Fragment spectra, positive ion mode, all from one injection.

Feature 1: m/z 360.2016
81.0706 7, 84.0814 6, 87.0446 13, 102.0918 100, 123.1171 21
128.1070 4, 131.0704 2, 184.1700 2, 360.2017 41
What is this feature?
Composition C17H30NO7+; not identified further. Elutes at 2.7 min.
Peak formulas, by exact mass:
- m/z 81.0706 C6H9+
- m/z 84.0814 C5H10N+
- m/z 87.0446 C4H7O2+
- m/z 102.0918 C5H12NO+
- m/z 123.1171 C9H15+
- m/z 360.2017 precursor

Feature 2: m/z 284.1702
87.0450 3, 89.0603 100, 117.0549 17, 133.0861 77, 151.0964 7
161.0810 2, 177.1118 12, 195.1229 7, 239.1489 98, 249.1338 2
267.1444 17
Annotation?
Ion C11H26NO7+, likely [M+NH4]+ of C11H22O7; structure open. Elutes at 3.2 min.
Peak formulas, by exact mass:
- m/z 89.0603 C4H9O2+ (loss of C7H17NO5)
- m/z 117.0549 C5H9O3+ (loss of C6H17NO4)
- m/z 133.0861 C6H13O3+ (loss of C5H13NO4)
- m/z 151.0964 C6H15O4+ (loss of C5H11NO3)
- m/z 177.1118 C8H17O4+ (loss of C3H9NO3)
- m/z 195.1229 C8H19O5+ (loss of C3H7NO2)
- m/z 239.1489 C10H23O6+ (loss of CH3NO)
- m/z 267.1444 C11H23O7+ (loss of NH3)
Structure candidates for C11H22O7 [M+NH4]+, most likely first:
- O=COCCOCCOCCOCCOCCO (in silico) 0.21
- other 0.79

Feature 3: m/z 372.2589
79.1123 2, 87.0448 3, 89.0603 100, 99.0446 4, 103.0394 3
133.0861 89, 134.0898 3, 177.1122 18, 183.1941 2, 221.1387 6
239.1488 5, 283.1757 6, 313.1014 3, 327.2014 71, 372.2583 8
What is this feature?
Ion C16H38NO8+, likely [M+NH4]+ of C16H34O8; structure open. Class: Organooxygen compounds. Elutes at 3.2 min.
Peak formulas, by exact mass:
- m/z 89.0603 C4H9O2+
- m/z 99.0446 C5H7O2+
- m/z 133.0861 C6H13O3+
- m/z 177.1122 C8H17O4+ (loss of C8H21NO4)
- m/z 239.1488 C10H23O6+ (loss of C6H15NO2)
- m/z 283.1757 C12H27O7+ (loss of C4H11NO)
- m/z 327.2014 C14H31O8+ (loss of C2H7N)
- m/z 372.2583 precursor
Structure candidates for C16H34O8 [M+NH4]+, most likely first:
- CCOCCOCCOCCOCCOCCOCCOCCO 0.20
- other 0.80

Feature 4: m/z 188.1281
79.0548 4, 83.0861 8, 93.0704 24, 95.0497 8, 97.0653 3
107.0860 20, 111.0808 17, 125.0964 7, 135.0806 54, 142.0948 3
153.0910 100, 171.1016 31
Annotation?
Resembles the [M+NH4]+ spectrum of gamma-Octanolactone (CCCCC1CCC(=O)O1, m/z 160.1332); the precursor differs by +CO. Ion C9H18NO3+, neutral C9H14O3. The formula is firmer than the structure. Elutes at 3.4 min.
Peak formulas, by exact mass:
- m/z 79.0548 C6H7+ (loss of C3H11NO3)
- m/z 83.0861 C6H11+ (loss of C3H7NO3)
- m/z 95.0497 C6H7O+ (loss of C3H11NO2)
- m/z 97.0653 C6H9O+ (loss of C3H9NO2)
- m/z 107.0860 C8H11+ (loss of CH7NO3)
- m/z 111.0808 C7H11O+ (loss of C2H7NO2)
- m/z 125.0964 C8H13O+ (loss of CH5NO2)
- m/z 135.0806 C9H11O+ (loss of 2 H2O + NH3)
- m/z 153.0910 C9H13O2+ (loss of H2O + NH3)
- m/z 171.1016 C9H15O3+ (loss of NH3)

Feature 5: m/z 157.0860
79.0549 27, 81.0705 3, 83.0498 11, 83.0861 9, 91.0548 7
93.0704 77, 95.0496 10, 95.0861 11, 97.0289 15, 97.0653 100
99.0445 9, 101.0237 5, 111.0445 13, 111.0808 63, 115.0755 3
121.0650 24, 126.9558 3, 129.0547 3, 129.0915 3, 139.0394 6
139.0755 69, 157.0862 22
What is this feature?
Ion C8H13O3+, likely [M+H]+ of C8H12O3; structure open. Elutes at 2.7 min.
Peak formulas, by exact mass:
- m/z 79.0549 C6H7+ (loss of C2H6O3)
- m/z 83.0498 C5H7O+ (loss of C3H6O2)
- m/z 83.0861 C6H11+ (loss of C2H2O3)
- m/z 91.0548 C7H7+ (loss of CH6O3)
- m/z 93.0704 C7H9+ (loss of CH2O2 + H2O)
- m/z 95.0496 C6H7O+ (loss of C2H6O2)
- m/z 95.0861 C7H11+ (loss of CH2O3)
- m/z 97.0289 C5H5O2+ (loss of C3H8O)
- m/z 97.0653 C6H9O+ (loss of C2H4O2)
- m/z 99.0445 C5H7O2+ (loss of C3H6O)
- m/z 101.0237 C4H5O3+ (loss of C4H8)
- m/z 111.0445 C6H7O2+ (loss of C2H6O)
- m/z 111.0808 C7H11O+ (loss of CH2O2)
- m/z 121.0650 C8H9O+ (loss of 2 H2O)
- m/z 139.0755 C8H11O2+ (loss of H2O)
- m/z 157.0862 precursor
Structure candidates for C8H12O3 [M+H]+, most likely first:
- 4-(3-oxobutyl)oxolan-2-one, CC(=O)CCC1COC(=O)C1 0.14
- 5-(3-oxobutyl)oxolan-2-one, CC(=O)CCC1CCC(=O)O1 0.07
- 5,5-dimethyl-3,3a,6,6a-tetrahydrofuro[3,2-b]furan-2-one, CC1(C)CC2OC(=O)CC2O1 0.06
- other 0.73

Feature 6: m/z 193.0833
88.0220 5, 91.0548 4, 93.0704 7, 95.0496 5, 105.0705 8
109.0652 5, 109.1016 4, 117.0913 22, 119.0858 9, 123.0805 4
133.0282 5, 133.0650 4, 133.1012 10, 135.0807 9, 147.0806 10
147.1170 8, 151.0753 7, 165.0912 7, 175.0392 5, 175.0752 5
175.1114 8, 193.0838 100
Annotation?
Composition C9H14NaO3+; not identified further. May be an in-source fragment. Elutes at 3.4 min.
Peak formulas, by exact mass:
- m/z 91.0548 C7H7+ (loss of C2H7NaO3)
- m/z 93.0704 C7H9+ (loss of C2H5NaO3)
- m/z 95.0496 C6H7O+ (loss of C3H7NaO2)
- m/z 105.0705 C8H9+ (loss of CH5NaO3)
- m/z 109.0652 C7H9O+ (loss of C2H5NaO2)
- m/z 109.1016 C8H13+ (loss of CHNaO3)
- m/z 117.0913 C6H13O2+ (loss of C3HNaO)
- m/z 119.0858 C9H11+ (loss of H3NaO3)
- m/z 123.0805 C8H11O+ (loss of CH3NaO2)
- m/z 133.0650 C9H9O+ (loss of H5NaO2)
- m/z 135.0807 C9H11O+ (loss of H3NaO2)
- m/z 151.0753 C9H11O2+ (loss of H3NaO)
- m/z 193.0838 precursor

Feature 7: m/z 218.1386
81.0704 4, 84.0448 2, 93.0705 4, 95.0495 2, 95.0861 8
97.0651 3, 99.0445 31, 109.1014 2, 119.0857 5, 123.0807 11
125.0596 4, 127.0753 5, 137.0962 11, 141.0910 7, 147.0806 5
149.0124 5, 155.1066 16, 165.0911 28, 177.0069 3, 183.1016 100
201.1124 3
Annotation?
Ion C10H20NO4+, likely [M+NH4]+ of C10H16O4; structure open. Elutes at 3.1 min.
Peak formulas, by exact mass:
- m/z 95.0861 C7H11+ (loss of C3H9NO4)
- m/z 99.0445 C5H7O2+ (loss of C5H13NO2)
- m/z 119.0857 C9H11+ (loss of CH9NO4)
- m/z 123.0807 C8H11O+ (loss of C2H9NO3)
- m/z 127.0753 C7H11O2+ (loss of C3H9NO2)
- m/z 137.0962 C9H13O+ (loss of CH7NO3)
- m/z 141.0910 C8H13O2+ (loss of C2H7NO2)
- m/z 147.0806 C10H11O+ (loss of H9NO3)
- m/z 155.1066 C9H15O2+ (loss of CH5NO2)
- m/z 165.0911 C10H13O2+ (loss of 2 H2O + NH3)
- m/z 183.1016 C10H15O3+ (loss of H2O + NH3)
Structure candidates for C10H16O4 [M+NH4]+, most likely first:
- 6,9-dioxo-decanoic acid, CC(=O)CCC(=O)CCCCC(=O)O 0.18
- other 0.82

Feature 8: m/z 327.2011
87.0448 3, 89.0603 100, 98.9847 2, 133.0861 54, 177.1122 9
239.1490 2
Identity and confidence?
Best structure, with high confidence: heptaethylene glycol, OCCOCCOCCOCCOCCOCCOCCO (C14H30O8, [M+H]+). Elutes at 3.2 min.
Peak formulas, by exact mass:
- m/z 89.0603 C4H9O2+ (*CCOCCO)
- m/z 133.0861 C6H13O3+ (*CCOCCOCCO)
- m/z 177.1122 C8H17O4+ (*CCOCCOCCOCCO)
Structure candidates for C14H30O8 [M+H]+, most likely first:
- heptaethylene glycol, OCCOCCOCCOCCOCCOCCOCCO 0.99
- other 0.01

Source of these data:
Study organism: Lingulodinium
Acquired on: Q Exactive
Sample: method: positive mode; setting: coastal pier, red tide bloom; material: sea spray aerosol (PPL extracted)
Dataset: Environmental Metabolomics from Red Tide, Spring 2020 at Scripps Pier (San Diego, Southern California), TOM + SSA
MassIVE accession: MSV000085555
